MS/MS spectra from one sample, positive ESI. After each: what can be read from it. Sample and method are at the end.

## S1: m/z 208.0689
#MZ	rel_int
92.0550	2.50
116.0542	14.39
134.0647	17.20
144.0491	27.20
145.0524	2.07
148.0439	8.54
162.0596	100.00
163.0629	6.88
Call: The ion is best explained as C7H9F3N3O+. Eluted at 2.7 min.

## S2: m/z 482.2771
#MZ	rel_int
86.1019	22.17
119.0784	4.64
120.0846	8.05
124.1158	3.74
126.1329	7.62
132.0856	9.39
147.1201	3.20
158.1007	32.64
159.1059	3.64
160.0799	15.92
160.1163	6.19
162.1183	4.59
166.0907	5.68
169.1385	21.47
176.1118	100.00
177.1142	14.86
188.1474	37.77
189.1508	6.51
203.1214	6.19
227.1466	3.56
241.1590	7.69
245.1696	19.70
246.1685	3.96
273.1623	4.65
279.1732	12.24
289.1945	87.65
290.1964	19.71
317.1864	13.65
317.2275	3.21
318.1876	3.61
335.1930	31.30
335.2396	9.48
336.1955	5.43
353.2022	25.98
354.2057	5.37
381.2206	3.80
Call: Formula only (level 4): C24H37F2N5OS, [M+H]+. Eluted at 5.3 min.
Peak formulas, by exact mass: 279.1732: C13H25F2N2S+; 241.1590: C17H21O+; 203.1214: C9H19N2OS+; 176.1118: C8H18NOS+; 169.1385: C11H18F+; 160.1163: C8H18NS+; 160.0799: C7H14NOS+; 158.1007: C8H16NS+; 132.0856: C6H14NS+; 120.0846: C5H14NS+

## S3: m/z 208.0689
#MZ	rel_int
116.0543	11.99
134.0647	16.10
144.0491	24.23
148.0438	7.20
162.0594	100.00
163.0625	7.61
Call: C7H9F3N3O+ fits the precursor and fragments; [M+H]+ of C7H8F3N3O. Structure not assigned. Eluted at 2.6 min.

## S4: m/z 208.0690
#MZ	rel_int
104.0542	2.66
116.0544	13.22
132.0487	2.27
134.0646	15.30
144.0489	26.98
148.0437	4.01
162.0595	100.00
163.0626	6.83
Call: Formula only (level 4): ion C7H9F3N3O+; adduct uncertain. Eluted at 2.6 min.

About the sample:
Sample origin: Mus musculus
Mass spectrometer: impact
Health: Chagas disease (infected)
Extract: 50% methanol
Method: LC-MS C18 positive ESI, maXis Impact
Latitude and longitude as deposited: 32.84 N, 117.26 W
Infection phase: post
Treatment: Trypanosoma cruzi infection (CL+Luc)
Time: day 24 post-infection
Material: feces
